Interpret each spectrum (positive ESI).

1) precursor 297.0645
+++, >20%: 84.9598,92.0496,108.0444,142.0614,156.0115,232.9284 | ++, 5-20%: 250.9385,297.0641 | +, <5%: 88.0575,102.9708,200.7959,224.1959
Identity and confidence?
Assigned ions: 156.0115 C6H6NO2S+, 142.0614 C5H8N3O2+, 108.0444 C6H6NO+, 92.0496 C6H6N+. Ion C11H13N4O4S+, likely [M+H]+ of C11H12N4O4S; structure open. Class: Benzene and substituted derivatives. (p = 0.98). RT = 0.9 min.
Structure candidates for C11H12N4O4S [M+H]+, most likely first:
- COc1cc(NS(=O)(=O)c2ccc(N)cc2)[nH]c(=O)n1: 0.15
- COc1cnc(NS(=O)(=O)c2ccc(N)cc2)[nH]c1=O: 0.04
- not listed: 0.81

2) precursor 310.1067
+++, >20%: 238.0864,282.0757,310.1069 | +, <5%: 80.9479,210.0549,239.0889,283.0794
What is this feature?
Tentative composition C18H16NO4+. (p = 0.58). RT = 2.0 min

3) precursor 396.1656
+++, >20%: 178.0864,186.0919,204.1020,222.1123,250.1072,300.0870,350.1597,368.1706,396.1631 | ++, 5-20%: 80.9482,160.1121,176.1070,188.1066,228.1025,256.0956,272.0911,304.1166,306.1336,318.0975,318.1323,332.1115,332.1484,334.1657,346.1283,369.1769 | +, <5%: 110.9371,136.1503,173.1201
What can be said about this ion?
Fragments: 368.1706 C18H26NO7+, 204.1020 C12H14NO2+. Ion formula C19H26NO8+; adduct and structure open. (p = 1.00). RT = 2.4 min

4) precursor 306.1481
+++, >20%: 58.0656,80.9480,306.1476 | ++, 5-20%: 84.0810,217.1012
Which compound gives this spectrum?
Ion formula C20H20NO2+; adduct and structure open. Another ion of the same compound would help confirm this. (p = 0.95). RT = 2.5 min

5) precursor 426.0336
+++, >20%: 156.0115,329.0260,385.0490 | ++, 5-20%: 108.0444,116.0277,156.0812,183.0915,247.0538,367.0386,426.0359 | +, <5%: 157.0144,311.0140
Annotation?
Fragments: 247.0538 C12H11N2O2S+, 156.0812 C11H10N+, 156.0115 C6H6NO2S+, 108.0444 C6H6NO+. Ion C15H16N5O4S3+, likely [M+H]+ of C15H15N5O4S3; structure open. Class: Benzene and substituted derivatives. (p = 0.98). RT = 2.7 min.
Structure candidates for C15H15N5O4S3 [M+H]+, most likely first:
- Cc1nnc(NS(=O)(=O)c2ccc(NS(=O)(=O)c3ccc(N)cc3)cc2)s1 (in silico): 0.22
- not listed: 0.78

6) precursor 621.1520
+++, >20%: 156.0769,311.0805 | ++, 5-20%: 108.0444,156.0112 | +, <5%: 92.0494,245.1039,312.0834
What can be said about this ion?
Assigned ions: 156.0769 C6H10N3O2+, 156.0112 C6H6NO2S+. Ion formula C24H29N8O8S2+; adduct and structure open. (p = 0.98). RT = 2.7 min

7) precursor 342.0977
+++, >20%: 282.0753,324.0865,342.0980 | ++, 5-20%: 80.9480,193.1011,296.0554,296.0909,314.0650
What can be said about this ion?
Tentative composition C18H16NO6+. (p = 0.83). RT = 2.9 min

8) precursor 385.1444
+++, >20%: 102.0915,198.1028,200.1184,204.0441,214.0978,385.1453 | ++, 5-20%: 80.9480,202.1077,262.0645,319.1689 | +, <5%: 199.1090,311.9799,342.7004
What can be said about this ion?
Peaks explained: 214.0978 C12H12N3O+, 200.1184 C12H14N3+, 102.0915 C5H12NO+. Ion C18H21N6O2S+, likely [M+H]+ of C18H20N6O2S; structure open. Class: Benzene and substituted derivatives. (p = 0.96). RT = 3.0 min.
Structure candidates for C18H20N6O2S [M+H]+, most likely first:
- Cc1cc(C)nc(Nc2ccc(S(=O)(=O)Nc3nc(C)cc(C)n3)cc2)n1 (in silico): 0.23
- not listed: 0.77

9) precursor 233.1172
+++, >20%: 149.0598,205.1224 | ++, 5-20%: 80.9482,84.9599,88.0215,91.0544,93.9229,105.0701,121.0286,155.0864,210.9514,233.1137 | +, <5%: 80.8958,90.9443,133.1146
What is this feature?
Ion formula C14H17O3+; adduct and structure open. Class: Organooxygen compounds. (p = 1.00). RT = 3.3 min

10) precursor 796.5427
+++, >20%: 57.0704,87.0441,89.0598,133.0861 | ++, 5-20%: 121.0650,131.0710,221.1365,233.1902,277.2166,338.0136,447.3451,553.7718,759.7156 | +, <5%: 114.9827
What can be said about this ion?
Ion C40H78NO14+, likely [M+NH4]+ of C40H74O14; structure open. Class: Benzene and substituted derivatives. (p = 0.94). RT = 4.4 min.
Structure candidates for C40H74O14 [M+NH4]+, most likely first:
- Triton X-100.13, CC(C)(C)CC(C)(C)c1ccc(OCCOCCOCCOCCOCCOCCOCCOCCOCCOCCOCCOCCOCCO)cc1: 0.48
- CCCCCCCCc1ccc(OCCOCCOCCOCCOCCOCCOCCOCCOCCOCCOCCOCCOCCO)cc1: 0.15
- not listed: 0.37

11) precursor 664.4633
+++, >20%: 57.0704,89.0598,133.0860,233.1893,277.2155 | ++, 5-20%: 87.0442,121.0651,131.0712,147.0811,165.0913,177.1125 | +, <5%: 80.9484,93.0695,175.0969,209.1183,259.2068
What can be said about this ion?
Ion C34H66NO11+, likely [M+NH4]+ of C34H62O11; structure open. (p = 0.98). RT = 4.5 min.
Structure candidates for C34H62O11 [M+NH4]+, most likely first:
- Oxtoxynol-10, CC(C)(C)CC(C)(C)c1ccc(OCCOCCOCCOCCOCCOCCOCCOCCOCCOCCO)cc1: 0.48
- CCCCCCCCc1ccc(OCCOCCOCCOCCOCCOCCOCCOCCOCCOCCO)cc1: 0.10
- not listed: 0.42

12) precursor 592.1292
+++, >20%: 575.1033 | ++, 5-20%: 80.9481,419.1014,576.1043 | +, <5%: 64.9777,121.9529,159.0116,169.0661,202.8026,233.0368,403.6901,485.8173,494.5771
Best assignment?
No confident match or formula. RT = 5.0 min

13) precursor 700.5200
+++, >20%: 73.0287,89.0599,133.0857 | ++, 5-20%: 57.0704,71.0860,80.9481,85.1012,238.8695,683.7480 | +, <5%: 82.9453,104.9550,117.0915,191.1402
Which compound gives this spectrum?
Assigned ions: 133.0857 C6H13O3+, 89.0599 C4H9O2+, 73.0287 C3H5O2+, 71.0860 C5H11+. Ion C35H74NO12+, likely [M+NH4]+ of C35H70O12; structure open. (p = 0.94). RT = 5.6 min.
Structure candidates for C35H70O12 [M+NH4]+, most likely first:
- CCCCCCCCCCCCOCCOCCOCCOCCOCCOCCOCCOCCOCCOCCC(=O)OCC: 0.10
- CCCCCCCCCCCCCOCCOCCOCCOCCOCCOCCOCCOCCOCCOCCC(=O)OC: 0.07
- not listed: 0.83

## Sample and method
Mass spectrometer: Q Exactive
Preparation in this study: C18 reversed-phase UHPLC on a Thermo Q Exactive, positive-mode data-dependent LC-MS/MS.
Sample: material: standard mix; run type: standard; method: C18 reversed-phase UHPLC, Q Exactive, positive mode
Project: EMP 500 Metabolomics
Accession: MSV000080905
